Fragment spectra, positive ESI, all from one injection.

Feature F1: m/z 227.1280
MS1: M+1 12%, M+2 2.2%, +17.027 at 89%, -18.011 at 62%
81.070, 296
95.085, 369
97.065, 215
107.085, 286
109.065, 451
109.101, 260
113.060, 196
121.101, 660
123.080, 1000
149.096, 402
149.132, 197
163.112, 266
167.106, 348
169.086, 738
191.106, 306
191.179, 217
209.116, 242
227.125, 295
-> Ion formula C12H19O4+; adduct and structure open. RT 0.6 min. CE 32.
Peak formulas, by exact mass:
- 81.070 = C6H9+
- 95.085 = C7H11+
- 97.065 = C6H9O+
- 107.085 = C8H11+
- 109.065 = C7H9O+
- 109.101 = C8H13+
- 113.060 = C6H9O2+
- 149.096 = C10H13O+ loss of C2H6O3
- 149.132 = C11H17+ loss of CH2O4
- 163.112 = C11H15O+ loss of CH2O2 + H2O
- 167.106 = C10H15O2+ loss of C2H4O2
- 169.086 = C9H13O3+ loss of C3H6O
- 191.106 = C12H15O2+ loss of 2 H2O
- 209.116 = C12H17O3+ loss of H2O

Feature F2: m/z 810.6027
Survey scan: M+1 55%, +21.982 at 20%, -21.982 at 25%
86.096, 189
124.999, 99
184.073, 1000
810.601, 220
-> Fragments are those of a phosphatidylcholine. Mass fits PC 38:4, C46H84NO8P, as [M+H]+. Sum composition; the individual chains are not resolved. RT 0.7 min. CE 32.
Peak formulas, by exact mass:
- 86.096 = C5H12N+
- 124.999 = C2H6O4P+
- 184.073 = C5H15NO4P+
- 810.601 = precursor

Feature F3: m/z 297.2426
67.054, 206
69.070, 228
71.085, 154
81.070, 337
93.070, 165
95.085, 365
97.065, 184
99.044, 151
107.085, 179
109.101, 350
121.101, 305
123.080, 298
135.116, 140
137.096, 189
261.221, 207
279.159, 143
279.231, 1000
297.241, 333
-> Ion formula C18H33O3+; adduct and structure open. RT 0.7 min. CE 32.
Peak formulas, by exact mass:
- 67.054 = C5H7+
- 69.070 = C5H9+
- 71.085 = C5H11+
- 81.070 = C6H9+
- 93.070 = C7H9+
- 95.085 = C7H11+
- 97.065 = C6H9O+
- 99.044 = C5H7O2+
- 107.085 = C8H11+
- 109.101 = C8H13+
- 135.116 = C10H15+
- 137.096 = C9H13O+
- 261.221 = C18H29O+ loss of 2 H2O
- 279.231 = C18H31O2+ loss of H2O
- 297.241 = precursor

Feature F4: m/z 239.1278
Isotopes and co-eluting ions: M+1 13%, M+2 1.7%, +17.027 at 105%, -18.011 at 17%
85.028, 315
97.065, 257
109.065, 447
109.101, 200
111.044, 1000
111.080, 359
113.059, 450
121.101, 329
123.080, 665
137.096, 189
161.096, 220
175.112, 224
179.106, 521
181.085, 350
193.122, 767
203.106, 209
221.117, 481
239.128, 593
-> Ion formula C13H19O4+; adduct and structure open. RT 1.6 min. CE 32.
Peak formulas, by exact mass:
- 85.028 = C4H5O2+
- 97.065 = C6H9O+
- 109.065 = C7H9O+
- 109.101 = C8H13+
- 111.044 = C6H7O2+
- 111.080 = C7H11O+
- 113.059 = C6H9O2+
- 137.096 = C9H13O+
- 161.096 = C11H13O+ loss of C2H6O3
- 175.112 = C12H15O+ loss of CH2O2 + H2O
- 179.106 = C11H15O2+ loss of C2H4O2
- 181.085 = C10H13O3+ loss of C3H6O
- 193.122 = C12H17O2+ loss of CH2O2
- 203.106 = C13H15O2+ loss of 2 H2O
- 221.117 = C13H17O3+ loss of H2O
- 239.128 = precursor

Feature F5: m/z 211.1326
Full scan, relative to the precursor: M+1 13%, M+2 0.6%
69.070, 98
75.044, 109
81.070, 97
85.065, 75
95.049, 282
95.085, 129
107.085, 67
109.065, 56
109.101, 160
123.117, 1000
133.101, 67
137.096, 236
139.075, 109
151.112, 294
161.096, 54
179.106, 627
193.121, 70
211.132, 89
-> Ion formula C12H19O3+; adduct and structure open. RT 1.7 min. CE 32.
Peak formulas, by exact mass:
- 69.070 = C5H9+
- 75.044 = C3H7O2+
- 81.070 = C6H9+
- 85.065 = C5H9O+
- 95.049 = C6H7O+
- 95.085 = C7H11+
- 107.085 = C8H11+
- 109.065 = C7H9O+
- 109.101 = C8H13+
- 133.101 = C10H13+ loss of C2H6O3
- 137.096 = C9H13O+ loss of C3H6O2
- 139.075 = C8H11O2+ loss of C4H8O
- 151.112 = C10H15O+ loss of C2H4O2
- 161.096 = C11H13O+ loss of CH6O2
- 179.106 = C11H15O2+ loss of CH4O
- 193.121 = C12H17O2+ loss of H2O
- 211.132 = precursor

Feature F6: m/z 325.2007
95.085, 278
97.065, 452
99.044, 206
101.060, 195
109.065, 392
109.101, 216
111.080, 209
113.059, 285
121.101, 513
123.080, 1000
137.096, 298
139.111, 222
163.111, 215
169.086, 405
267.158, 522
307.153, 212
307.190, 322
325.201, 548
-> Ion formula C18H29O5+; adduct and structure open. RT 1.7 min. CE 32.
Peak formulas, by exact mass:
- 95.085 = C7H11+
- 97.065 = C6H9O+
- 99.044 = C5H7O2+
- 101.060 = C5H9O2+
- 109.065 = C7H9O+
- 109.101 = C8H13+
- 111.080 = C7H11O+
- 113.059 = C6H9O2+
- 137.096 = C9H13O+
- 139.111 = C9H15O+
- 163.111 = C11H15O+
- 169.086 = C9H13O3+
- 267.158 = C15H23O4+ loss of C3H6O
- 307.190 = C18H27O4+ loss of H2O
- 325.201 = precursor

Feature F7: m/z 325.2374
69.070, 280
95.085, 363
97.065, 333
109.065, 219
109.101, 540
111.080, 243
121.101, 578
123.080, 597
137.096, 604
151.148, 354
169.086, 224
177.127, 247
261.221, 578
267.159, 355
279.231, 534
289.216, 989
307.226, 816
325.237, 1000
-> Ion formula C19H33O4+; adduct and structure open. RT 2.4 min. CE 32.
Peak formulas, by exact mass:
- 69.070 = C5H9+
- 95.085 = C7H11+
- 97.065 = C6H9O+
- 109.065 = C7H9O+
- 109.101 = C8H13+
- 111.080 = C7H11O+
- 137.096 = C9H13O+
- 151.148 = C11H19+
- 169.086 = C9H13O3+
- 177.127 = C12H17O+
- 261.221 = C18H29O+ loss of CH2O2 + H2O
- 267.159 = C15H23O4+ loss of C4H10
- 279.231 = C18H31O2+ loss of CH2O2
- 289.216 = C19H29O2+ loss of 2 H2O
- 307.226 = C19H31O3+ loss of H2O
- 325.237 = precursor

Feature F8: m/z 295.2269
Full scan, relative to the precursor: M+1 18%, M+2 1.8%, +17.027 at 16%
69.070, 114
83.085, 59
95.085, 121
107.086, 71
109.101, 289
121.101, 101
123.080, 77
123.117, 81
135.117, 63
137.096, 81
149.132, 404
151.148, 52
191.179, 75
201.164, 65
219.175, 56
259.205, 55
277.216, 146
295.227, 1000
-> Ion formula C18H31O3+; adduct and structure open. RT 2.8 min. CE 32.
Peak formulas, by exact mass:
- 69.070 = C5H9+
- 83.085 = C6H11+
- 95.085 = C7H11+
- 107.086 = C8H11+
- 109.101 = C8H13+
- 135.117 = C10H15+
- 137.096 = C9H13O+
- 149.132 = C11H17+
- 151.148 = C11H19+
- 191.179 = C14H23+
- 201.164 = C15H21+ loss of C3H10O3
- 219.175 = C15H23O+ loss of C3H8O2
- 259.205 = C18H27O+ loss of 2 H2O
- 277.216 = C18H29O2+ loss of H2O
- 295.227 = precursor

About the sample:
Species: Mus musculus
MS platform: Thermo Q Exactive HF hybrid Orbitrap
Medium: standard chow diet
Material: liver
Data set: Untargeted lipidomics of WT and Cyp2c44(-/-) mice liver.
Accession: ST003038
